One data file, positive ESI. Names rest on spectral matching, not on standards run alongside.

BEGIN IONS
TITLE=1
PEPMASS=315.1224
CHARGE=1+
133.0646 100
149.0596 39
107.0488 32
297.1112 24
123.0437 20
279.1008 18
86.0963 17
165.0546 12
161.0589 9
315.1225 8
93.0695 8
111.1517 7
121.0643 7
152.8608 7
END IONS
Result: Level 4: C18H18O5 | [M+H]+. Elutes at 213 s.
Annotated peaks: m/z 315.1225 C18H19O5+ precursor | m/z 297.1112 C18H17O4+ loss of H2O | m/z 279.1008 C18H15O3+ loss of 2 H2O | m/z 165.0546 C9H9O3+ loss of C9H10O2 | m/z 161.0589 C10H9O2+ loss of C8H10O3 | m/z 149.0596 C9H9O2+ loss of C9H10O3 | m/z 133.0646 C9H9O+ loss of C9H10O4 | m/z 123.0437 C7H7O2+ loss of C11H12O3 | m/z 121.0643 C8H9O+ loss of C10H10O4 | m/z 107.0488 C7H7O+ | m/z 93.0695 C7H9+

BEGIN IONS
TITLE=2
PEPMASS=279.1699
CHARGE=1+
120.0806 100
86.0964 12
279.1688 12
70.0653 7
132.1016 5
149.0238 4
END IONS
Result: Putatively H-Phe-Leu-OH (C15H22N2O3, [M+H]+): CC(C)CC(NC(=O)C(N)Cc1ccccc1)C(=O)O Alternative with the same formula: Phenylalanylisoleucine (CCC(C)C(NC(=O)C(N)Cc1ccccc1)C(=O)O). Compound class: Organic acids and derivatives / Carboxylic acids and derivatives. Elutes at 144 s.
Annotated peaks: m/z 279.1688 C15H23N2O3+ precursor | m/z 132.1016 C6H14NO2+ loss of C9H9NO | m/z 120.0806 C8H10N+ loss of C7H13NO3 | m/z 86.0964 C5H12N+ loss of C10H11NO3 | m/z 70.0653 C4H8N+

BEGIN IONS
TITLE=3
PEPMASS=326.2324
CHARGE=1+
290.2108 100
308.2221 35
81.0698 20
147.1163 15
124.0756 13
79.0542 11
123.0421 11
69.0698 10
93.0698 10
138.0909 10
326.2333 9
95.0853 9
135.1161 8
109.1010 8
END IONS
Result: The ion is C18H32NO4+. Elutes at 257 s.
Annotated peaks: m/z 326.2333 C18H32NO4+ precursor | m/z 308.2221 C18H30NO3+ loss of H2O | m/z 290.2108 C18H28NO2+ loss of 2 H2O | m/z 147.1163 C11H15+ loss of C7H17NO4 | m/z 138.0909 C8H12NO+ loss of C10H20O3 | m/z 135.1161 C10H15+ loss of C8H17NO4 | m/z 124.0756 C7H10NO+ | m/z 109.1010 C8H13+ | m/z 95.0853 C7H11+ | m/z 93.0698 C7H9+ | m/z 81.0698 C6H9+ | m/z 79.0542 C6H7+ | m/z 69.0698 C5H9+

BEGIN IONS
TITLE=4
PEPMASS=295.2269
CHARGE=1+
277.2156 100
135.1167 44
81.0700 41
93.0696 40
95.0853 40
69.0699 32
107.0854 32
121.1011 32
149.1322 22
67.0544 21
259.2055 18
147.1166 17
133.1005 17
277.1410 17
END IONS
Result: The ion is C18H31O3+. Elutes at 225 s.
Annotated peaks: m/z 277.2156 C18H29O2+ loss of H2O | m/z 259.2055 C18H27O+ loss of 2 H2O | m/z 149.1322 C11H17+ loss of C7H14O3 | m/z 147.1166 C11H15+ loss of C7H16O3 | m/z 135.1167 C10H15+ loss of C8H16O3 | m/z 133.1005 C10H13+ loss of C8H18O3 | m/z 121.1011 C9H13+ loss of C9H18O3 | m/z 107.0854 C8H11+ loss of C10H20O3 | m/z 95.0853 C7H11+ | m/z 93.0696 C7H9+ | m/z 81.0700 C6H9+ | m/z 69.0699 C5H9+ | m/z 67.0544 C5H7+

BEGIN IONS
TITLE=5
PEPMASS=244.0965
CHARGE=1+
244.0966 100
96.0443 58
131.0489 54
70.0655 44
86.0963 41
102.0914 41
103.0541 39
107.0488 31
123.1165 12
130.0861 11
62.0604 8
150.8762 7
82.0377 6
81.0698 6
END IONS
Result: Best ion formula, uncertain: C14H14NO3+. Elutes at 126 s.
Annotated peaks: m/z 244.0966 C14H14NO3+ precursor | m/z 131.0489 C9H7O+ loss of C5H7NO2 | m/z 107.0488 C7H7O+ loss of C7H7NO2 | m/z 103.0541 C8H7+ loss of C6H7NO3 | m/z 96.0443 C5H6NO+ loss of C9H8O2 | m/z 81.0698 C6H9+ loss of C8H5NO3 | m/z 70.0655 C4H8N+ loss of C10H6O3 | m/z 62.0604 C2H8NO+ loss of C12H6O2
Candidates for C14H14NO3 [M]+, with the chance of each: 2-(3-hydroxypyridin-1-ium-1-yl)-3-phenylpropanoate, O=C(O)C(Cc1ccccc1)[n+]1cccc(O)c1, p=0.30 | none of these, p=0.70

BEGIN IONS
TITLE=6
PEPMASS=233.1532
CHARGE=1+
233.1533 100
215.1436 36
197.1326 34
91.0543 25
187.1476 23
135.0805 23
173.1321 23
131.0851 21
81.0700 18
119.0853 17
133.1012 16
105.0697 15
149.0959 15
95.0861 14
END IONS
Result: The ion is C15H21O2+. Elutes at 296 s.
Annotated peaks: m/z 233.1533 C15H21O2+ precursor | m/z 215.1436 C15H19O+ loss of H2O | m/z 197.1326 C15H17+ loss of 2 H2O | m/z 187.1476 C14H19+ loss of CH2O2 | m/z 173.1321 C13H17+ loss of C2H4O2 | m/z 149.0959 C10H13O+ loss of C5H8O | m/z 135.0805 C9H11O+ loss of C6H10O | m/z 133.1012 C10H13+ loss of C5H8O2 | m/z 131.0851 C10H11+ loss of C5H10O2 | m/z 119.0853 C9H11+ loss of C6H10O2 | m/z 105.0697 C8H9+ loss of C7H12O2 | m/z 95.0861 C7H11+ loss of C8H10O2 | m/z 91.0543 C7H7+ loss of C8H14O2 | m/z 81.0700 C6H9+ loss of C9H12O2
Candidates for C15H20O2 [M+H]+, with the chance of each: C=C1C(=O)OC2CC3(C)CCCC(=C)C3CC12, p=0.15 | none of these, p=0.85

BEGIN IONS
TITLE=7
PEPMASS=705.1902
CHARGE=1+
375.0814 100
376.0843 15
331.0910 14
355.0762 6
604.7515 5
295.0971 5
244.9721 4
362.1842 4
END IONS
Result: Best formula C32H36ClF3O12 as [M+H]+; not identified further. Elutes at 203 s.

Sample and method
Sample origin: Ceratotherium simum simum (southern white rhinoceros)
Acquired on: Q Exactive
Preparation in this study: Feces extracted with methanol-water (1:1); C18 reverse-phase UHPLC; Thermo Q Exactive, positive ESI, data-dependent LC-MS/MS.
Sex: female
Latitude and longitude as deposited: 32.88 N, 117.23 W
Method: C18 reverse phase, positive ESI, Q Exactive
Material: feces
Setting: zoo
Extract: methanol-water (1:1)
Health: healthy
Title: SD Zoo - Rhino fecal samples 2019
